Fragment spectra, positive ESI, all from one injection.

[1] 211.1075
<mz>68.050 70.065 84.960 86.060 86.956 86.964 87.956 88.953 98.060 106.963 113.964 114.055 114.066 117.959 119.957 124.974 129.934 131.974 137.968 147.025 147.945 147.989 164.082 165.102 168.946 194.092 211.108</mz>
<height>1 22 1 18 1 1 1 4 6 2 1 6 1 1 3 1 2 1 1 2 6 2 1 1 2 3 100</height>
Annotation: Ion C10H15N2O3+, likely [M+H]+ of C10H14N2O3; structure open. Likely class: Carboxylic acids and derivatives. (p = 0.97). Retention time: 717 s.
Peak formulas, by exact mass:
- 68.050 C4H6N+
- 70.065 C4H8N+
- 86.060 C4H8NO+
- 98.060 C5H8NO+
- 114.055 C5H8NO2+ loss of C5H7NO
- 211.108 precursor
Possible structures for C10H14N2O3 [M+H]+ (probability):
- Cyclic-Pro-hyp, O=C1C2CC(O)CN2C(=O)C2CCCN12, p=0.48
- something else, p=0.52

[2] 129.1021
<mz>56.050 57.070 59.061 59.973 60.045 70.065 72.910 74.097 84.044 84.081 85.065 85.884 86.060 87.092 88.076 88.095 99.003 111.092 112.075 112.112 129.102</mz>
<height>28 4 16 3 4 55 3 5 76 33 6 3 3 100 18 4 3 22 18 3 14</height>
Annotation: The ion is C6H13N2O+. (p = 1.00). Retention time: 688 s.
Peak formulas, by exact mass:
- 56.050 C3H6N+ loss of C3H7NO
- 57.070 C4H9+ loss of C2H4N2O
- 59.061 C2H7N2+ loss of C4H6O
- 70.065 C4H8N+ loss of C2H5NO
- 74.097 C4H12N+ loss of C2HNO
- 84.044 C4H6NO+ loss of C2H7N
- 84.081 C5H10N+ loss of CH3NO
- 85.065 C5H9O+ loss of CH4N2
- 87.092 C4H11N2+ loss of C2H2O
- 88.076 C4H10NO+ loss of C2H3N
- 111.092 C6H11N2+ loss of H2O
- 112.075 C6H10NO+ loss of NH3
- 129.102 precursor

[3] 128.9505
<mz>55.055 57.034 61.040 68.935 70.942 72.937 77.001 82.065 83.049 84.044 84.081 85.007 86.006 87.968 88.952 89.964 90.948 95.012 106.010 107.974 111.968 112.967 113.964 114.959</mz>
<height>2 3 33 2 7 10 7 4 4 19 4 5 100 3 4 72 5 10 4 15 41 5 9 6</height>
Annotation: No annotation. Retention time: 731 s.

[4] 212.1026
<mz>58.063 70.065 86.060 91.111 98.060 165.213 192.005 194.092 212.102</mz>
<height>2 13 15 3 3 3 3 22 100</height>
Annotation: The ion is C9H14N3O3+. (p = 0.99). Retention time: 686 s.
Peak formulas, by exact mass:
- 70.065 C4H8N+
- 86.060 C4H8NO+
- 98.060 C5H8NO+
- 194.092 C9H12N3O2+ loss of H2O
- 212.102 precursor

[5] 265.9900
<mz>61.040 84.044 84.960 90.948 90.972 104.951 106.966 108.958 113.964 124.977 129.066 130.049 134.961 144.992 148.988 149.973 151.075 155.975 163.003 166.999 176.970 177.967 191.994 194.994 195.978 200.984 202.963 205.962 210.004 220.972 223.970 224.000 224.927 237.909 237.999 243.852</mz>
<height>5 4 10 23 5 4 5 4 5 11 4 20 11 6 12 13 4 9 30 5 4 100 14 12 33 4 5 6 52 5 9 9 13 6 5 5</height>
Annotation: Unassigned. Retention time: 738 s.

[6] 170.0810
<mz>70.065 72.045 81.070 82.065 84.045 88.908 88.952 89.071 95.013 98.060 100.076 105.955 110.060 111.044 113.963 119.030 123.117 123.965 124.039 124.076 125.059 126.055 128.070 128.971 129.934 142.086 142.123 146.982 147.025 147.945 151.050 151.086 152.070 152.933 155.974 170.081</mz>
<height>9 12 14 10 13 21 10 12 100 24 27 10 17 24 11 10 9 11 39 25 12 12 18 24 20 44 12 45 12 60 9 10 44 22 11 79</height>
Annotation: Ion C8H12NO3+, likely [M+H]+ of C8H11NO3; structure open. (p = 0.91). Retention time: 744 s.
Peak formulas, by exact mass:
- 70.065 C4H8N+
- 72.045 C3H6NO+ loss of C5H6O2
- 81.070 C6H9+ loss of C2H3NO3
- 82.065 C5H8N+ loss of C3H4O3
- 84.045 C4H6NO+ loss of C4H6O2
- 95.013 C5H3O2+ loss of C3H9NO
- 98.060 C5H8NO+ loss of C3H4O2
- 100.076 C5H10NO+ loss of C3H2O2
- 110.060 C6H8NO+ loss of C2H4O2
- 111.044 C6H7O2+ loss of C2H5NO
- 124.039 C6H6NO2+ loss of C2H6O
- 124.076 C7H10NO+ loss of CH2O2
- 125.059 C7H9O2+ loss of CH3NO
- 126.055 C6H8NO2+ loss of C2H4O
- 128.070 C6H10NO2+ loss of C2H2O
- 142.086 C7H12NO2+ loss of CO
- 152.070 C8H10NO2+ loss of H2O
- 170.081 precursor
Possible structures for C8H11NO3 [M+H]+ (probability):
- N-(3-hydroxypropyl)furan-2-carboxamide, O=C(NCCCO)c1ccco1 (in silico), p=0.12
- something else, p=0.88

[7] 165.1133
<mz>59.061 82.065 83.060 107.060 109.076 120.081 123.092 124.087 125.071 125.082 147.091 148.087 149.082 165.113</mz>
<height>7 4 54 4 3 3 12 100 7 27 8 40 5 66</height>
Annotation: The ion is C8H13N4+. (p = 1.00). Retention time: 703 s.
Peak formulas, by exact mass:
- 59.061 C2H7N2+
- 83.060 C4H7N2+ loss of C4H6N2
- 123.092 C7H11N2+ loss of CH2N2
- 124.087 C6H10N3+ loss of C2H3N
- 125.082 C5H9N4+ loss of C3H4
- 148.087 C8H10N3+ loss of NH3
- 149.082 C7H9N4+ loss of CH4
- 165.113 precursor

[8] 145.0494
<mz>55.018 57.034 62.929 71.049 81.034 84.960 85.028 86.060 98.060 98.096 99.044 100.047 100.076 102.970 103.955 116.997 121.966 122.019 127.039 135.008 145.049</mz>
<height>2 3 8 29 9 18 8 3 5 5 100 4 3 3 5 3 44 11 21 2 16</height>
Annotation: The ion is C6H9O4+. (p = 0.99). Retention time: 737 s.
Peak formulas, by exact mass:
- 71.049 C4H7O+ loss of C2H2O3
- 81.034 C5H5O+ loss of CH2O2 + H2O
- 85.028 C4H5O2+ loss of C2H4O2
- 99.044 C5H7O2+ loss of CH2O2
- 127.039 C6H7O3+ loss of H2O
- 145.049 precursor

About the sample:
Acquired on: Q Exactive
Run type: blank
Method: C18 RP-UHPLC positive mode, Q Exactive
Title: SEED Grants - - Urine
Tags: GNPS, Urine, SEED Grants, Metabolomics
MassIVE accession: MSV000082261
